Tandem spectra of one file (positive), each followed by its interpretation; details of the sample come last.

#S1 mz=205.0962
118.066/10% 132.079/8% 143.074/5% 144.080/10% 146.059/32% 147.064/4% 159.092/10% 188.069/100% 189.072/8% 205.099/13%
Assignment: Tryptophan, C11H12N2O2, [M+H]+, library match (level 2). SMILES NC(Cc1c[nH]c2ccccc12)C(=O)O Alternative with the same formula: O=C(O)CNCc1c[nH]c2ccccc12. (Indoles and derivatives). Retention 2.1 min.
Annotated peaks: m/z 118.066 C8H8N+; m/z 144.080 C10H10N+; m/z 146.059 C9H8NO+; m/z 159.092 C10H11N2+; m/z 188.069 C11H10NO2+; m/z 205.099 precursor

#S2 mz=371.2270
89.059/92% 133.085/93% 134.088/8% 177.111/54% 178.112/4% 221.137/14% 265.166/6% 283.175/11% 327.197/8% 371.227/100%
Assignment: The ion is C16H35O9+. Likely class: Organooxygen compounds. Retention 2.7 min.
Annotated peaks: m/z 89.059 C4H9O2+; m/z 133.085 C6H13O3+; m/z 177.111 C8H17O4+; m/z 221.137 C10H21O5+; m/z 265.166 C12H25O6+; m/z 283.175 C12H27O7+; m/z 371.227 precursor

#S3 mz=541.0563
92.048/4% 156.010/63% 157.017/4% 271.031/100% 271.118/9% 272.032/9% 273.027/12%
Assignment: Unassigned. Retention 2.7 min.

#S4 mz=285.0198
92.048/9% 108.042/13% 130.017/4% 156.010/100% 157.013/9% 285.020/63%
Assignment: Sulfachloropyridazine, Nc1ccc(S(=O)(=O)Nc2ccc(Cl)nn2)cc1; C10H9ClN4O2S, [M+H]+. No standard was run. Likely class: Benzene and substituted derivatives. Retention 3.0 min.
Annotated peaks: m/z 108.042 C4H4N4+•; m/z 130.017 C4H5ClN3+; m/z 156.010 C6H6NO2S+; m/z 285.020 precursor
Ranked candidates for C10H9ClN4O2S [M+H]+: 91% Sulfachloropyridazine, Nc1ccc(S(=O)(=O)Nc2ccc(Cl)nn2)cc1; 4% Sulfaclozine, Nc1ccc(S(=O)(=O)Nc2cncc(Cl)n2)cc1; 5% none of these

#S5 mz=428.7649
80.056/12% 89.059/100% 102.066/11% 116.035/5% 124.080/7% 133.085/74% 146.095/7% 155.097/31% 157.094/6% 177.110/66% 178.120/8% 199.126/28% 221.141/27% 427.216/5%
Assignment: Unknown. Retention 3.5 min.

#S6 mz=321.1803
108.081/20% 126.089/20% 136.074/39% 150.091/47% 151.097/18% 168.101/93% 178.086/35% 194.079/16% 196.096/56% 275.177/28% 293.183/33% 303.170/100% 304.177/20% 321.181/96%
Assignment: Likely formula C17H24N2O4 ([M+H]+, ion C17H25N2O4+). Retention 3.6 min.
Annotated peaks: m/z 108.081 C7H10N+; m/z 136.074 C8H10NO+; m/z 150.091 C9H12NO+; m/z 151.097 C6H15O4+; m/z 168.101 C9H14NO2+; m/z 178.086 C10H12NO2+; m/z 196.096 C10H14NO3+; m/z 293.183 C16H25N2O3+; m/z 303.170 C17H23N2O3+; m/z 304.177 C17H24N2O3+•; m/z 321.181 precursor

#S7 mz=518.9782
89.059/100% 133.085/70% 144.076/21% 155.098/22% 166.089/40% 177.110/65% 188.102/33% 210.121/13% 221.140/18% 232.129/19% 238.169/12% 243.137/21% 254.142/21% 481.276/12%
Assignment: No annotation. Retention 3.9 min.

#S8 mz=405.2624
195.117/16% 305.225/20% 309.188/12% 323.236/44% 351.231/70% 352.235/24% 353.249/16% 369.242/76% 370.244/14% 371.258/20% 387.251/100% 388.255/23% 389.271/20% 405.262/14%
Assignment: Tentative: 3a-7,12-diketo-cholanic-acid (C24H36O5, [M+H]+), CC(CCC(=O)O)C1CCC2C3C(=O)CC4CC(O)CCC4(C)C3CC(=O)C12C, or a close isomer. (Lipids and lipid-like molecules > Steroids and steroid derivatives). Retention 4.2 min.
Annotated peaks: m/z 195.117 C15H15+; m/z 305.225 C23H29+; m/z 323.236 C23H31O+; m/z 351.231 C24H31O2+; m/z 369.242 C24H33O3+; m/z 387.251 C24H35O4+; m/z 405.262 precursor

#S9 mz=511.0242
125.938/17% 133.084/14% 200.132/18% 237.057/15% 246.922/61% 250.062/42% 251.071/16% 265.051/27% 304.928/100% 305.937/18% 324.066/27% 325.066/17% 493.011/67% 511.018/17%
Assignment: Unassigned. Retention 4.4 min.

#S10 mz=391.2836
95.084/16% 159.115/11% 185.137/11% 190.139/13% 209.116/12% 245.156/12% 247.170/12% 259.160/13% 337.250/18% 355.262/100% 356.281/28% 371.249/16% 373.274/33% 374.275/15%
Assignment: The ion is C24H39O4+. Likely class: Steroids and steroid derivatives. Retention 4.4 min.
Annotated peaks: m/z 95.084 C7H11+; m/z 209.116 C12H17O3+; m/z 247.170 C16H23O2+; m/z 337.250 C24H33O+; m/z 355.262 C24H35O2+; m/z 373.274 C24H37O3+
Ranked candidates for C24H38O4 [M+H]+: 7% 3a,7k-chenodeoxy-cholic-acid, CC(CCC(=O)O)C1CCC2C3C(=O)CC4CC(O)CCC4(C)C3CCC12C; 4% 3beta-Hydroxy-11-oxo-5beta-cholan-24-oic Acid, CC(CCC(=O)O)C1CCC2C3CCC4CC(O)CCC4(C)C3C(=O)CC12C; 89% none of these

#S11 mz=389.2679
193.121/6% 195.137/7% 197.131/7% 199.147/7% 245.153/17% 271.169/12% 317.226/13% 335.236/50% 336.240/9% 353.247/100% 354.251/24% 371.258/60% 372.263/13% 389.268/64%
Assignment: The ion is C24H37O4+. Likely class: Steroids and steroid derivatives. Retention 4.5 min.
Annotated peaks: m/z 193.121 C12H17O2+; m/z 195.137 C12H19O2+; m/z 197.131 C15H17+; m/z 199.147 C15H19+; m/z 245.153 C16H21O2+; m/z 271.169 C18H23O2+; m/z 317.226 C24H29+; m/z 335.236 C24H31O+; m/z 353.247 C24H33O2+; m/z 371.258 C24H35O3+; m/z 389.268 precursor

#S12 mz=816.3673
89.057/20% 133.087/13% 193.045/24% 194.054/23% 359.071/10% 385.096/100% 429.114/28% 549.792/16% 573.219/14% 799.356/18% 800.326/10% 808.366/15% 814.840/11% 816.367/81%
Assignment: No confident match or formula. Retention 4.6 min.

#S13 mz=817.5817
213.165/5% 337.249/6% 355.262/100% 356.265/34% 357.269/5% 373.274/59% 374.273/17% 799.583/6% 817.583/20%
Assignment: The ion is C48H81O10+. Likely class: Steroids and steroid derivatives. Retention 4.8 min.
Annotated peaks: m/z 355.262 C24H35O2+; m/z 373.274 C24H37O3+; m/z 817.583 precursor

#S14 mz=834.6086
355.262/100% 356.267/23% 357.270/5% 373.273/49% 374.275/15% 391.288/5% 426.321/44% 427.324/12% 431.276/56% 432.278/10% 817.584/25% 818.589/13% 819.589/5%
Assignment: The ion is C48H84NO10+. Likely class: Steroids and steroid derivatives. Retention 4.8 min.
Annotated peaks: m/z 355.262 C24H35O2+; m/z 373.273 C24H37O3+; m/z 426.321 C24H44NO5+; m/z 431.276 C26H39O5+; m/z 817.584 C48H81O10+; m/z 818.589 C48H82O10+•

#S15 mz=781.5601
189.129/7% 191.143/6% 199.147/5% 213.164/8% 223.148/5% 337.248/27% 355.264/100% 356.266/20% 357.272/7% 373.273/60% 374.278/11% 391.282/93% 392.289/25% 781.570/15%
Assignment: The ion is C48H77O8+. Likely class: Steroids and steroid derivatives. Retention 5.1 min.
Annotated peaks: m/z 191.143 C13H19O+; m/z 199.147 C15H19+; m/z 213.164 C16H21+; m/z 223.148 C17H19+; m/z 355.264 C24H35O2+; m/z 373.273 C24H37O3+; m/z 391.282 C24H39O4+; m/z 392.289 C24H40O4+•

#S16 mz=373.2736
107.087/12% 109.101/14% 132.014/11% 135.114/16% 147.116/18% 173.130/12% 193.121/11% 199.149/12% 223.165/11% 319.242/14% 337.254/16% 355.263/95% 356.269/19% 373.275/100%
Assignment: The ion is C24H37O3+. Likely class: Steroids and steroid derivatives. Possibly formed in the source. Retention 5.1 min.
Annotated peaks: m/z 109.101 C8H13+; m/z 147.116 C11H15+; m/z 193.121 C12H17O2+; m/z 319.242 C24H31+; m/z 337.254 C24H33O+; m/z 355.263 C24H35O2+; m/z 373.275 precursor

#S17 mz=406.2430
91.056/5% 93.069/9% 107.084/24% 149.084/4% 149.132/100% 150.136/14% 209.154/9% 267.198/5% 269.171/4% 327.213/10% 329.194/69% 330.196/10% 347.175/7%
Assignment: Likely formula C19H32O8 ([M+NH4]+, ion C19H36NO8+). Likely class: Carboxylic acids and derivatives. Retention 5.3 min.
Annotated peaks: m/z 93.069 C7H9+; m/z 107.084 C8H11+; m/z 149.132 C11H17+; m/z 209.154 C13H21O2+; m/z 329.194 C17H29O6+

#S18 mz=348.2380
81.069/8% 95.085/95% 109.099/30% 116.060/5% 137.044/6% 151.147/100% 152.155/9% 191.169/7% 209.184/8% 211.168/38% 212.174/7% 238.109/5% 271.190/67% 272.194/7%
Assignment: Likely formula C17H30O6 ([M+NH4]+, ion C17H34NO6+). Likely class: Carboxylic acids and derivatives. Retention 5.7 min.
Annotated peaks: m/z 81.069 C6H9+; m/z 95.085 C7H11+; m/z 137.044 C4H9O5+; m/z 151.147 C11H19+; m/z 211.168 C13H23O2+; m/z 271.190 C15H27O4+
Ranked candidates for C17H30O6 [M+NH4]+: 13% (3,7-diacetyloxy-2,8-dimethylnonan-5-yl) acetate, CC(=O)OC(CC(OC(C)=O)C(C)C)CC(OC(C)=O)C(C)C; 11% CCCCCCCCC(OC(C)=O)C(COC(C)=O)OC(C)=O (in silico); 76% none of these

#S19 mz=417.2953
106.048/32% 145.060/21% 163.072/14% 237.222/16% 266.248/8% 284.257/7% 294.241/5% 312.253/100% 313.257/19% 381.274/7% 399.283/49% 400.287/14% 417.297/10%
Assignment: Likely formula C21H40N2O6 ([M+H]+, ion C21H41N2O6+). Likely class: Carboxylic acids and derivatives. Retention 5.7 min.
Annotated peaks: m/z 145.060 C5H9N2O3+; m/z 163.072 C5H11N2O4+; m/z 237.222 C16H29O+; m/z 266.248 C17H32NO+; m/z 284.257 C17H34NO2+; m/z 294.241 C18H32NO2+; m/z 312.253 C18H34NO3+; m/z 381.274 C21H37N2O4+; m/z 399.283 C21H39N2O5+; m/z 417.297 precursor
Ranked candidates for C21H40N2O6 [M+H]+: 20% CCCCCCCCCCCCCC(O)CC(=O)NCC(=O)NC(CO)C(=O)O (in silico); 4% CC(C)CCCCCCCCCCC(O)CC(=O)NCC(=O)NC(CO)C(=O)O (in silico); 76% none of these

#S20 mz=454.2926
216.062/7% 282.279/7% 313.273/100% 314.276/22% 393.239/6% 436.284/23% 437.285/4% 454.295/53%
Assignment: LPE 16:0, C21H44NO7P, [M+H]+; lysophosphatidylethanolamine by its class-specific fragments. Retention 5.9 min.
Annotated peaks: m/z 216.062 C5H15NO6P+; m/z 282.279 C18H36NO+; m/z 313.273 C19H37O3+; m/z 393.239 C19H38O6P+; m/z 436.284 C21H43NO6P+; m/z 454.295 precursor

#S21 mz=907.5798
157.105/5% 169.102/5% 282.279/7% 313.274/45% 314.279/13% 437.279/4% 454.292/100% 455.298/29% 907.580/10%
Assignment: The ion is C42H89N2O14P2+. Likely class: Glycerophospholipids. Retention 5.9 min.
Annotated peaks: m/z 282.279 C18H36NO+; m/z 907.580 precursor

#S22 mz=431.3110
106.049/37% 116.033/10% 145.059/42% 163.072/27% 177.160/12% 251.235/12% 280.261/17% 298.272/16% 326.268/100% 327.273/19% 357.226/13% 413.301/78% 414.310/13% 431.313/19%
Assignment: Likely formula C22H42N2O6 ([M+H]+, ion C22H43N2O6+). Likely class: Carboxylic acids and derivatives. Retention 6.0 min.
Annotated peaks: m/z 106.049 C3H8NO3+; m/z 116.033 C4H6NO3+; m/z 163.072 C5H11N2O4+; m/z 177.160 C8H21N2O2+; m/z 251.235 C17H31O+; m/z 298.272 C18H36NO2+; m/z 326.268 C19H36NO3+; m/z 357.226 C19H33O6+; m/z 413.301 C22H41N2O5+; m/z 431.313 precursor
Ranked candidates for C22H42N2O6 [M+H]+: 46% N-3-hydroxy-13-methyl-hexadecanoyl glycyl-serine, CC(C)CCCCCCCCCCCC(O)CC(=O)NCC(=O)NC(CO)C(=O)O; 4% CCCCCCCCCCCCCCC(O)CC(=O)NCC(=O)NC(CO)C(=O)O (in silico); 50% none of these

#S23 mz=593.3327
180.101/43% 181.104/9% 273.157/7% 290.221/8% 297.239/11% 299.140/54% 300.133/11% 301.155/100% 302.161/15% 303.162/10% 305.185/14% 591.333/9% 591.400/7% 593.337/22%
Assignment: Likely formula C33H44N4O6 ([M+H]+, ion C33H45N4O6+). Likely class: Tetrapyrroles and derivatives. Retention 6.1 min.
Annotated peaks: m/z 273.157 C16H21N2O2+; m/z 290.221 C17H28N3O+; m/z 299.140 C17H19N2O3+; m/z 300.133 C16H18N3O3+; m/z 301.155 C17H21N2O3+; m/z 305.185 C17H25N2O3+
Ranked candidates for C33H44N4O6 [M+H]+: 30% CCC1=C(C)C(Cc2[nH]c(Cc3[nH]c(CC4NC(=O)C(C)C4CC)c(C)c3CCC(=O)O)c(CCC(=O)O)c2C)=NC1=O; 6% CCC1=C(C)C(Cc2[nH]c(Cc3[nH]c(CC4NC(=O)C(CC)=C4C)c(C)c3CCC(=O)O)c(CCC(=O)O)c2C)NC1=O; 64% none of these

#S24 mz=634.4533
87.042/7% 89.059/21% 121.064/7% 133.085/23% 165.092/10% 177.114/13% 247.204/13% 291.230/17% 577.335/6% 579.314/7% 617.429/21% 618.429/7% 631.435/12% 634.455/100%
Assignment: The ion is C33H64NO10+. Retention 6.4 min.
Annotated peaks: m/z 89.059 C4H9O2+; m/z 121.064 C8H9O+; m/z 133.085 C6H13O3+; m/z 177.114 C11H15NO+•; m/z 247.204 C17H27O+; m/z 291.230 C19H31O2+; m/z 617.429 C33H61O10+; m/z 634.455 precursor

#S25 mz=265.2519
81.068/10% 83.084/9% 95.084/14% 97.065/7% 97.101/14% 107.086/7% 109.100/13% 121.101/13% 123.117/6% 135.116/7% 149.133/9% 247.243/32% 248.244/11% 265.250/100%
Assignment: The ion is C18H33O+. Likely class: Fatty Acyls. Retention 6.5 min.
Annotated peaks: m/z 83.084 C6H11+; m/z 95.084 C7H11+; m/z 97.065 C6H9O+; m/z 97.101 C7H13+; m/z 107.086 C8H11+; m/z 121.101 C9H13+; m/z 123.117 C9H15+; m/z 135.116 C10H15+; m/z 149.133 C11H17+; m/z 247.243 C18H31+; m/z 265.250 precursor

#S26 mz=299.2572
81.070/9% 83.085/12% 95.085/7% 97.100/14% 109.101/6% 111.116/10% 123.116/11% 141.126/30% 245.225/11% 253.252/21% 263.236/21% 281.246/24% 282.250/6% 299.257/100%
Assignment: The ion is C18H35O3+. Likely class: Fatty Acyls. Retention 6.7 min.
Annotated peaks: m/z 81.070 C6H9+; m/z 83.085 C6H11+; m/z 95.085 C7H11+; m/z 97.100 C7H13+; m/z 109.101 C8H13+; m/z 111.116 C8H15+; m/z 123.116 C9H15+; m/z 141.126 C9H17O+; m/z 245.225 C18H29+; m/z 253.252 C17H33O+; m/z 263.236 C18H31O+; m/z 281.246 C18H33O2+; m/z 299.257 precursor

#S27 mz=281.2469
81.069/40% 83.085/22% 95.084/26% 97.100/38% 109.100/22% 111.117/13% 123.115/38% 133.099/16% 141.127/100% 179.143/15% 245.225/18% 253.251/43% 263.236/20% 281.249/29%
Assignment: The ion is C18H33O2+. Possibly an in-source product of S26. Retention 6.7 min.
Annotated peaks: m/z 81.069 C6H9+; m/z 83.085 C6H11+; m/z 95.084 C7H11+; m/z 97.100 C7H13+; m/z 111.117 C8H15+; m/z 141.127 C9H17O+; m/z 179.143 C12H19O+; m/z 245.225 C18H29+; m/z 253.251 C17H33O+; m/z 263.236 C18H31O+; m/z 281.249 precursor

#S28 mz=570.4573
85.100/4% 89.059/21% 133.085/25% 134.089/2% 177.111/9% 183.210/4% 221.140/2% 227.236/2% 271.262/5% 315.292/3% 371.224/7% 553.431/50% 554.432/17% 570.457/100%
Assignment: Likely formula C29H60O9 ([M+NH4]+, ion C29H64NO9+). Likely class: Organooxygen compounds. Retention 6.9 min.
Annotated peaks: m/z 85.100 C6H13+; m/z 89.059 C4H9O2+; m/z 133.085 C6H13O3+; m/z 177.111 C8H17O4+; m/z 183.210 C13H27+; m/z 227.236 C15H31O+; m/z 271.262 C17H35O2+; m/z 371.224 C16H35O9+; m/z 553.431 C29H61O9+; m/z 570.457 precursor
Ranked candidates for C29H60O9 [M+NH4]+: 33% CCCCCCCCCCCCCOCCOCCOCCOCCOCCOCCOCCOCCO; 7% CC(C)CCCCCCCCCCOCCOCCOCCOCCOCCOCCOCCOCCO; 60% none of these

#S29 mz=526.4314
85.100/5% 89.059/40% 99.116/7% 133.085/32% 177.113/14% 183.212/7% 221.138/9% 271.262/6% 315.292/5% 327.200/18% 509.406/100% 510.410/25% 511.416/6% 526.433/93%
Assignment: Likely formula C27H56O8 ([M+NH4]+, ion C27H60NO8+). Likely class: Organooxygen compounds. Retention 7.0 min.
Annotated peaks: m/z 85.100 C6H13+; m/z 99.116 C7H15+; m/z 271.262 C17H35O2+; m/z 327.200 C14H31O8+; m/z 509.406 C27H57O8+; m/z 526.433 precursor
Ranked candidates for C27H56O8 [M+NH4]+: 23% CCCCCCCCCCCCCOCCOCCOCCOCCOCCOCCOCCO; 16% CC(C)CCCCCCCCCCOCCOCCOCCOCCOCCOCCOCCO; 61% none of these

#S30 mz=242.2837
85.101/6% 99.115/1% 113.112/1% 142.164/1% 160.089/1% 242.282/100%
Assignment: The ion is C16H36N+. Likely class: Organonitrogen compounds. Retention 7.0 min.
Annotated peaks: m/z 85.101 C6H13+; m/z 242.282 precursor

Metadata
Source: Homo sapiens
Acquired on: maXis
Study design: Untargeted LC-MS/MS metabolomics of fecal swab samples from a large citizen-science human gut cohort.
Clinical group: unhealthy (not otherwise specified)
Material: feces
Extract: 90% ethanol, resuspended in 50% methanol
Dataset: AmericanGut3K dataset
